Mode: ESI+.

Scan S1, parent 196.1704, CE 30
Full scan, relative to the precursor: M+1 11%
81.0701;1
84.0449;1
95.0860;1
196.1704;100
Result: Composition C12H22NO+; not identified further. Retention 5.0 min.
Peaks:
81.0701 C6H9+ loss of C6H13NO
84.0449 C4H6NO+ loss of C8H16
95.0860 C7H11+ loss of C5H11NO
196.1704 C12H22NO+ precursor

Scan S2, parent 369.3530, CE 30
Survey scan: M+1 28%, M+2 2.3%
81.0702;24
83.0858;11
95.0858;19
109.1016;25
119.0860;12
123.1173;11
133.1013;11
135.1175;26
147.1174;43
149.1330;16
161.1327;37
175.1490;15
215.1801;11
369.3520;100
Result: Composition C27H45+; not identified further. Likely class: Steroids and steroid derivatives. Retention 5.0 min.
Peaks:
81.0702 C6H9+
83.0858 C6H11+
95.0858 C7H11+
109.1016 C8H13+
119.0860 C9H11+
123.1173 C9H15+
133.1013 C10H13+
135.1175 C10H15+
147.1174 C11H15+
149.1330 C11H17+
161.1327 C12H17+
175.1490 C13H19+ loss of C14H26
215.1801 C16H23+ loss of C11H22
369.3520 C27H45+ precursor

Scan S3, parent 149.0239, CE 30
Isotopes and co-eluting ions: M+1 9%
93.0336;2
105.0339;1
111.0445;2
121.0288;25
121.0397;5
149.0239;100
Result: Composition C8H5O3+; not identified further. Possibly formed in the source. Retention 5.0 min.
Peaks:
93.0336 C6H5O+ loss of C2O2
105.0339 C7H5O+ loss of CO2
121.0288 C7H5O2+ loss of CO
149.0239 C8H5O3+ precursor

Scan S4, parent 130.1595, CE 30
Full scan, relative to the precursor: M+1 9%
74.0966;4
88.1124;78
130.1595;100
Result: Composition C8H20N+; not identified further. Likely class: Organonitrogen compounds. Retention 5.0 min.
Peaks:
74.0966 C4H12N+ loss of C4H8
88.1124 C5H14N+ loss of C3H6
130.1595 C8H20N+ precursor

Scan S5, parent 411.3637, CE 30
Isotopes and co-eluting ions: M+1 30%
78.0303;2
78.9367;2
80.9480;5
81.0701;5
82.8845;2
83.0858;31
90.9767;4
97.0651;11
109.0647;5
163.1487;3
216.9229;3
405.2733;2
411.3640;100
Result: Likely formula C29H46O ([M+H]+, ion C29H47O+). Likely class: Steroids and steroid derivatives. Retention 5.0 min.
Peaks:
81.0701 C6H9+
83.0858 C6H11+
97.0651 C6H9O+
109.0647 C7H9O+
163.1487 C12H19+
411.3640 C29H47O+ precursor
Structure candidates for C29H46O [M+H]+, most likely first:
Stigmasta-4,22-dien-3-one, CCC(C=CC(C)C1CCC2C3CCC4=CC(=O)CCC4(C)C3CCC12C)C(C)C 0.43
CC(=CC(C)C1CCC2C3CCC4=CC(=O)CCC4(C)C3CCC12C)C(C)C(C)C 0.04
C=C(C)C(C)(C)CCC(C)C1CCC2C3CCC4=CC(=O)CCC4(C)C3CCC12C 0.03
CCC1CC(C)C2C(CC3C4CCC5=CC(=O)CCC5(C)C4CCC32C)C1C(C)C 0.03
something else 0.47

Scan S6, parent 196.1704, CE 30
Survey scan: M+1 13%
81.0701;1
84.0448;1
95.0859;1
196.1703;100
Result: Composition C12H22NO+; not identified further. Retention 5.0 min.
Peaks:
81.0701 C6H9+ loss of C6H13NO
84.0448 C4H6NO+ loss of C8H16
95.0859 C7H11+ loss of C5H11NO
196.1703 C12H22NO+ precursor

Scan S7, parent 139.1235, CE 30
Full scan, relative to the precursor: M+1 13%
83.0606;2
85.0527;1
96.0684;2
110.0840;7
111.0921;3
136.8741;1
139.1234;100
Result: Composition C8H15N2+; not identified further. Retention 5.0 min.
Peaks:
83.0606 C4H7N2+ loss of C4H8
111.0921 C6H11N2+ loss of C2H4
139.1234 C8H15N2+ precursor
Structure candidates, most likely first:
C4mim, CCCCn1cc[n+](C)c1 as [M]+ 0.20
5-butan-2-yl-2-methyl-1H-imidazole, CCC(C)c1cnc(C)[nH]1 as [M+H]+ 0.09
5-butan-2-yl-1-methylimidazole, CCC(C)c1cncn1C as [M+H]+ 0.05
something else 0.66

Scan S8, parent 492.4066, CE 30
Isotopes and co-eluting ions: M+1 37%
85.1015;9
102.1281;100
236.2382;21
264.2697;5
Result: Best ion formula, uncertain: C30H54NO4+. Retention 5.0 min.
Peaks:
85.1015 C6H13+
236.2382 C16H30N+
264.2697 C18H34N+

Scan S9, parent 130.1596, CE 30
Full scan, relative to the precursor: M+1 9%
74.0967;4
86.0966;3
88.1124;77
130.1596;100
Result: Composition C8H20N+; not identified further. Likely class: Organonitrogen compounds. Retention 5.1 min.
Peaks:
74.0967 C4H12N+ loss of C4H8
88.1124 C5H14N+ loss of C3H6
130.1596 C8H20N+ precursor

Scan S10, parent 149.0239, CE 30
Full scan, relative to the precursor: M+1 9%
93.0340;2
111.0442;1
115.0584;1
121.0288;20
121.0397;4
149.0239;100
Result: Composition C8H5O3+; not identified further. Possibly formed in the source. Retention 5.1 min.
Peaks:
93.0340 C6H5O+ loss of C2O2
121.0288 C7H5O2+ loss of CO
149.0239 C8H5O3+ precursor

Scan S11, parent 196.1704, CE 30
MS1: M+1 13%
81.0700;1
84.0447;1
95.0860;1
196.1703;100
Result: Composition C12H22NO+; not identified further. Retention 5.1 min.
Peaks:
81.0700 C6H9+ loss of C6H13NO
84.0447 C4H6NO+ loss of C8H16
95.0860 C7H11+ loss of C5H11NO
196.1703 C12H22NO+ precursor

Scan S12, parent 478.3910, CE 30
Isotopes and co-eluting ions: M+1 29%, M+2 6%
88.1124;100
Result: Composition C29H52NO4+; not identified further. Likely class: Steroids and steroid derivatives. Retention 5.1 min.
Peaks:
88.1124 C5H14N+

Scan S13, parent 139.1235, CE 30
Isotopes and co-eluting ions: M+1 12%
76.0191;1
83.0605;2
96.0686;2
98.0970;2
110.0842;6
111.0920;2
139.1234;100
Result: Composition C8H15N2+; not identified further. Retention 5.1 min.
Peaks:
83.0605 C4H7N2+ loss of C4H8
98.0970 C6H12N+ loss of C2H3N
111.0920 C6H11N2+ loss of C2H4
139.1234 C8H15N2+ precursor

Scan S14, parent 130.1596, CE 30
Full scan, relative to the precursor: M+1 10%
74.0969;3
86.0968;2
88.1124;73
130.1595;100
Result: Composition C8H20N+; not identified further. Likely class: Organonitrogen compounds. Retention 5.1 min.
Peaks:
74.0969 C4H12N+ loss of C4H8
88.1124 C5H14N+ loss of C3H6
130.1595 C8H20N+ precursor

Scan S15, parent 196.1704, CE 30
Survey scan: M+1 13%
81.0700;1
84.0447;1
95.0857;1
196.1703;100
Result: Composition C12H22NO+; not identified further. Retention 5.1 min.
Peaks:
81.0700 C6H9+ loss of C6H13NO
84.0447 C4H6NO+ loss of C8H16
95.0857 C7H11+ loss of C5H11NO
196.1703 C12H22NO+ precursor

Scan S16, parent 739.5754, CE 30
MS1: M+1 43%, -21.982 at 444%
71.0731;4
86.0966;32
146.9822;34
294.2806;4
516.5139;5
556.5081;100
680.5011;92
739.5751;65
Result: Likely formula C40H81N2O6P ([M+Na]+, ion C40H81N2NaO6P+). Likely class: Sphingolipids. Retention 5.1 min.
Peaks:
86.0966 C5H12N+
146.9822 C2H5NaO4P+
516.5139 C33H67NNaO+
556.5081 C35H67NNaO2+ loss of C5H14NO4P
680.5011 C37H72NNaO6P+ loss of C3H9N
739.5751 C40H81N2NaO6P+ precursor

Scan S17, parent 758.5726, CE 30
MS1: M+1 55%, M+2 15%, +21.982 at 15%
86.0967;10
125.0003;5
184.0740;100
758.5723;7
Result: [M+H]+ of PC 34:2, C42H80NO8P. Retention 5.1 min.
Peaks:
86.0967 C5H12N+
125.0003 C2H6O4P+
184.0740 C5H15NO4P+
758.5723 C42H81NO8P+ precursor

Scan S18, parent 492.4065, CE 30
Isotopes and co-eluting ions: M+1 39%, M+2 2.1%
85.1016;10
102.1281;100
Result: Best ion formula, uncertain: C30H54NO4+. Retention 5.1 min.
Peaks:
85.1016 C6H13+

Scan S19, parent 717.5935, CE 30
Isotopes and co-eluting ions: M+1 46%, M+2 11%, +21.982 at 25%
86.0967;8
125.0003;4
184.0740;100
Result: Level 3: SM 35:1;O2 | C40H81N2O6P | [M+H]+. Retention 5.1 min.
Peaks:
86.0967 C5H12N+
125.0003 C2H6O4P+
184.0740 C5H15NO4P+

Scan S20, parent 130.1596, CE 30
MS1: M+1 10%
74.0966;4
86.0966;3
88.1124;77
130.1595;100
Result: Composition C8H20N+; not identified further. Likely class: Organonitrogen compounds. Retention 5.1 min.
Peaks:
74.0966 C4H12N+ loss of C4H8
88.1124 C5H14N+ loss of C3H6
130.1595 C8H20N+ precursor

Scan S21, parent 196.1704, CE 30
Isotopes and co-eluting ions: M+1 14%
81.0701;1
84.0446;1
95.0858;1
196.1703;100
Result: Composition C12H22NO+; not identified further. Retention 5.1 min.
Peaks:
81.0701 C6H9+ loss of C6H13NO
84.0446 C4H6NO+ loss of C8H16
95.0858 C7H11+ loss of C5H11NO
196.1703 C12H22NO+ precursor

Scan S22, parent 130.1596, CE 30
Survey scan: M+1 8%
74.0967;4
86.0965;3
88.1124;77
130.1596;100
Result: Composition C8H20N+; not identified further. Likely class: Organonitrogen compounds. Retention 5.2 min.
Peaks:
74.0967 C4H12N+ loss of C4H8
86.0965 C5H12N+ loss of C3H8
88.1124 C5H14N+ loss of C3H6
130.1596 C8H20N+ precursor

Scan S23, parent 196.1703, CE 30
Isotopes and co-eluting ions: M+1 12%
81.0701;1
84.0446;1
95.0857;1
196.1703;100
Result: Composition C12H22NO+; not identified further. Retention 5.2 min.
Peaks:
81.0701 C6H9+ loss of C6H13NO
84.0446 C4H6NO+ loss of C8H16
95.0857 C7H11+ loss of C5H11NO
196.1703 C12H22NO+ precursor

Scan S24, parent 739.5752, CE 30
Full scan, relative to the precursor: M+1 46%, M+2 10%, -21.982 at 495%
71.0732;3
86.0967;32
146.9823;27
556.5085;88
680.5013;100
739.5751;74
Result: Likely formula C40H81N2O6P ([M+Na]+, ion C40H81N2NaO6P+). Likely class: Sphingolipids. Retention 5.2 min.
Peaks:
86.0967 C5H12N+
146.9823 C2H5NaO4P+
556.5085 C35H67NNaO2+ loss of C5H14NO4P
680.5013 C37H72NNaO6P+ loss of C3H9N
739.5751 C40H81N2NaO6P+ precursor

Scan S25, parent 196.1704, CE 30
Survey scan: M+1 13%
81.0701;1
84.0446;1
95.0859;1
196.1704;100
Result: Composition C12H22NO+; not identified further. Retention 5.2 min.
Peaks:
81.0701 C6H9+ loss of C6H13NO
84.0446 C4H6NO+ loss of C8H16
95.0859 C7H11+ loss of C5H11NO
196.1704 C12H22NO+ precursor

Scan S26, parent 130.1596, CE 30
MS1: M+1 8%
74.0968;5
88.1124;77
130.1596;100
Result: Composition C8H20N+; not identified further. Likely class: Organonitrogen compounds. Retention 5.2 min.
Peaks:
74.0968 C4H12N+ loss of C4H8
88.1124 C5H14N+ loss of C3H6
130.1596 C8H20N+ precursor

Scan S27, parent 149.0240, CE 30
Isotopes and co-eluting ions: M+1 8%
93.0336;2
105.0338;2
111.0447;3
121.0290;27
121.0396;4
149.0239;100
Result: Composition C8H5O3+; not identified further. Possibly formed in the source. Retention 5.2 min.
Peaks:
93.0336 C6H5O+ loss of C2O2
105.0338 C7H5O+ loss of CO2
121.0290 C7H5O2+ loss of CO
149.0239 C8H5O3+ precursor

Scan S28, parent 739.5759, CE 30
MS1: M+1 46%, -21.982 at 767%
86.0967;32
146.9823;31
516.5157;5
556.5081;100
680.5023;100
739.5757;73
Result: Likely formula C40H81N2O6P ([M+Na]+, ion C40H81N2NaO6P+). Likely class: Sphingolipids. Retention 5.2 min.
Peaks:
86.0967 C5H12N+
146.9823 C2H5NaO4P+
516.5157 C35H66NO+
556.5081 C35H67NNaO2+ loss of C5H14NO4P
680.5023 C37H72NNaO6P+ loss of C3H9N
739.5757 C40H81N2NaO6P+ precursor

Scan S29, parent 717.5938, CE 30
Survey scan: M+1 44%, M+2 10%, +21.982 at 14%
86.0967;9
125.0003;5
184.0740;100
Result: [M+H]+ of SM 35:1;O2, C40H81N2O6P (rule-based lipid annotation). Retention 5.2 min.
Peaks:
86.0967 C5H12N+
125.0003 C2H6O4P+
184.0740 C5H15NO4P+

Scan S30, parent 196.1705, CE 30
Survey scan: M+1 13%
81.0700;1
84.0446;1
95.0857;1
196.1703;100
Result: Composition C12H22NO+; not identified further. Retention 5.3 min.
Peaks:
81.0700 C6H9+ loss of C6H13NO
84.0446 C4H6NO+ loss of C8H16
95.0857 C7H11+ loss of C5H11NO
196.1703 C12H22NO+ precursor

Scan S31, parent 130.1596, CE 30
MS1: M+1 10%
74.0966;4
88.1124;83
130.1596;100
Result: Composition C8H20N+; not identified further. Likely class: Organonitrogen compounds. Retention 5.3 min.
Peaks:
74.0966 C4H12N+ loss of C4H8
88.1124 C5H14N+ loss of C3H6
130.1596 C8H20N+ precursor

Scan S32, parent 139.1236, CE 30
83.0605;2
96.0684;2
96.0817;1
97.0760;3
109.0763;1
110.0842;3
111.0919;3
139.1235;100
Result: Likely formula C8H14N2 ([M+H]+, ion C8H15N2+). Retention 5.3 min.
Peaks:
83.0605 C4H7N2+ loss of C4H8
96.0817 C6H10N+ loss of C2H5N
97.0760 C5H9N2+ loss of C3H6
109.0763 C6H9N2+ loss of C2H6
111.0919 C6H11N2+ loss of C2H4
139.1235 C8H15N2+ precursor

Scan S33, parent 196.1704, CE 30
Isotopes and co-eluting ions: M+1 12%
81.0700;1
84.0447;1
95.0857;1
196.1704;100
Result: Composition C12H22NO+; not identified further. Retention 5.3 min.
Peaks:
81.0700 C6H9+ loss of C6H13NO
84.0447 C4H6NO+ loss of C8H16
95.0857 C7H11+ loss of C5H11NO
196.1704 C12H22NO+ precursor

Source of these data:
Source: Homo sapiens
Acquired on: Thermo Q Exactive Plus Orbitrap
Material: jejunum lumen supernatant
Method: CSH, positive mode
Time: time point 13
Sample metadata: factor: Time point 13
Title: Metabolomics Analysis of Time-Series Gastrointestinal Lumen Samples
